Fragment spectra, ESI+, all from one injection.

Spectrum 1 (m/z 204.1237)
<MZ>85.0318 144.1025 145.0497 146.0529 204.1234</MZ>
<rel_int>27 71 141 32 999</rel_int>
<ann>"" "C7H14NO2+ loss of C2H4O2" "C6H9O4+ loss of C3H9N" "" "precursor"</ann>
What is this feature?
Ion formula C9H18NO4+; adduct and structure open. Retention 0.5 min.

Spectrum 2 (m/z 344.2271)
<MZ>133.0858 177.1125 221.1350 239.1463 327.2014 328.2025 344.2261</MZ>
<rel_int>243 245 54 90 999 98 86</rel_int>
<ann>"C6H13O3+ (piece *CCOCCOCCO)" "C8H17O4+ (piece *CCOCCOCCOCCO)" "" "" "C14H31O8+ loss of NH3" "" "precursor"</ann>
Best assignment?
Best structure, with high confidence: heptaethylene glycol, OCCOCCOCCOCCOCCOCCOCCO (C14H30O8, [M+NH4]+). Retention 3.2 min.
Structure candidates for C14H30O8 [M+NH4]+, most likely first: heptaethylene glycol, OCCOCCOCCOCCOCCOCCOCCO 94% | not listed 6%

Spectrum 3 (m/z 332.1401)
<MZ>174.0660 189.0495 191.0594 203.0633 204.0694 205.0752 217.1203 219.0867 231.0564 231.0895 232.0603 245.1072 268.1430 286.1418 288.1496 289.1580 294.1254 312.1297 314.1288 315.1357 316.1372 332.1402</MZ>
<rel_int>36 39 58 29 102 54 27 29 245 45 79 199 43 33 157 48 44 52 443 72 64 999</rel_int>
<ann>"C9H8N3O+" "" "" "C11H8FN2O+" "" "C14H9N2+" "" "" "C12H8FN2O2+" "C13H13NO3+•" "" "" "C16H18N3O+ loss of CHFO2" "" "C16H19FN3O+ loss of CO2" "" "" "" "C17H17FN3O2+ loss of H2O" "" "" "precursor"</ann>
What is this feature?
C17H19FN3O3+; most likely C17H18FN3O3 as [M+H]+. No structure assigned. Class: Quinolines and derivatives. Retention 3.6 min.

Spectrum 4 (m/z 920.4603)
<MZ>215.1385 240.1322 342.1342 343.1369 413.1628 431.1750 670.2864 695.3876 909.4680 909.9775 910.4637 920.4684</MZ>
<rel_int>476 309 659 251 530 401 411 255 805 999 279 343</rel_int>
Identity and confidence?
No confident match or formula. Retention 3.7 min.

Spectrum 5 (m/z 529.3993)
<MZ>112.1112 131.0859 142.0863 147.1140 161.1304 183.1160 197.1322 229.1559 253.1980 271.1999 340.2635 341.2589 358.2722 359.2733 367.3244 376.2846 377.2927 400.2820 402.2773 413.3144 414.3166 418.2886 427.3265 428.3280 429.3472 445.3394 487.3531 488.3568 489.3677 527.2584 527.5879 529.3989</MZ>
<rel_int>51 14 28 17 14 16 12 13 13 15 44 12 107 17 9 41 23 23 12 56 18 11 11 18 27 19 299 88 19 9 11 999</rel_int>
<ann>"C7H14N+" "" "C7H12NO2+" "C6H15N2O2+" "" "" "C15H17+" "" "" "" "C23H34NO+" "" "C23H36NO2+" "" "" "C23H38NO3+" "" "" "" "C26H41N2O2+" "" "" "" "" "C27H45N2O2+" "" "C29H47N2O4+ loss of C3H6" "" "" "" "" "precursor"</ann>
What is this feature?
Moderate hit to Rocuronium, C=CC[N+]1(C2CC3C4CCC5CC(O)C(N6CCOCC6)CC5(C)C4CCC3(C)C2OC(C)=O)CCCC1; C32H53N2O4 as [M]+. The formula is firmer than the structure. Retention 3.9 min.

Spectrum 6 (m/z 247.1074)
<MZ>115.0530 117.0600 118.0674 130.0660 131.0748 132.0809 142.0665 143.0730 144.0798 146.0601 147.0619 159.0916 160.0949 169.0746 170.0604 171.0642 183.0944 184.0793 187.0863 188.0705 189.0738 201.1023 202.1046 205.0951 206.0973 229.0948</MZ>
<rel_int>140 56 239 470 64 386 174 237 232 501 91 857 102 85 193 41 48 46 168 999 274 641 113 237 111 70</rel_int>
<ann>"" "" "" "C9H8N+ indolylmethyl (quinolinium)" "" "C9H10N+ (piece *Cc1c[nH]c2ccccc12)" "C10H8N+" "C10H9N+•" "C10H10N+" "C9H8NO+" "" "C10H11N2+ tryptophan immonium" "" "" "C11H8NO+ loss of C2H7NO2" "" "" "" "C11H11N2O+ loss of C2H4O2" "C11H10NO2+ (piece *C(Cc1c[nH]c2ccccc12)C(=O)O)" "" "C12H13N2O+ loss of CH2O2" "" "" "" ""</ann>
What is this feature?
C13H14N2O3, seen as [M+H]+. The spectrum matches N-Acetyltryptophan, CC(=O)NC(Cc1c[nH]c2ccccc12)C(=O)O (MSI level 2). Retention 4.0 min.

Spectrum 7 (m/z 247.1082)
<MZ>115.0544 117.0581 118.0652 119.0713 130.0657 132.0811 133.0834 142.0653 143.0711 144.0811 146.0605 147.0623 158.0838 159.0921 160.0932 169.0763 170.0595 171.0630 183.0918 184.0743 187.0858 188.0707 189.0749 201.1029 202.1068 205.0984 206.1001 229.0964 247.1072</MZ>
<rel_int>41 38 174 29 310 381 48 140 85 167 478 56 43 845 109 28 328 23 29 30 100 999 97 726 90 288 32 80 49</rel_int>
<ann>"C9H7+" "" "C8H8N+ (piece *c1c[nH]c2ccccc12)" "" "C9H8N+ indolylmethyl (quinolinium)" "C9H10N+ (piece *Cc1c[nH]c2ccccc12)" "" "C10H8N+" "C7H11O3+" "C10H10N+" "C9H8NO+" "" "" "C10H11N2+ tryptophan immonium" "" "C11H9N2+ loss of C2H6O3" "C11H8NO+ loss of C2H7NO2" "" "C12H11N2+ loss of CH2O2 + H2O" "" "C11H11N2O+ loss of C2H4O2" "C11H10NO2+ (piece *C(Cc1c[nH]c2ccccc12)C(=O)O)" "" "C12H13N2O+ loss of CH2O2" "" "C11H13N2O2+ loss of C2H2O" "" "C13H13N2O2+ loss of H2O" "precursor"</ann>
Identity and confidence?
Putatively N-Acetyltryptophan (C13H14N2O3, [M+H]+): CC(=O)NC(Cc1c[nH]c2ccccc12)C(=O)O. Retention 4.0 min.

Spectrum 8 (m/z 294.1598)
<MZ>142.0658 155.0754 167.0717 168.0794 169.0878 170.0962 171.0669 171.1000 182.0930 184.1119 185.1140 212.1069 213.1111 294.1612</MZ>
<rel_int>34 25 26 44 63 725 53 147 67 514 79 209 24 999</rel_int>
<ann>"" "" "" "" "" "C12H12N+" "" "" "" "C13H14N+" "" "C14H14NO+ (piece *CC1CCc2c(c3ccccc3n2C)C1=O)" "" "precursor"</ann>
What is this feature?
[M+H]+ of ondansetron (C18H19N3O); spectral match. Cc1nccn1CC1CCc2c(c3ccccc3n2C)C1=O. Retention 4.1 min.

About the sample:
Sample origin: Homo sapiens
Mass spectrometer: maXis
Study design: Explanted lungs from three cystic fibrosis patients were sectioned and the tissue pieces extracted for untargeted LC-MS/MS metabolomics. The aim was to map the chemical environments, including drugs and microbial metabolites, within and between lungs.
Clinical group: cystic fibrosis
Extract: ethyl acetate:methanol:water 2:2:1
Material: lung tissue
Study: Cystic Fibrosis Human lung tissue
Accession: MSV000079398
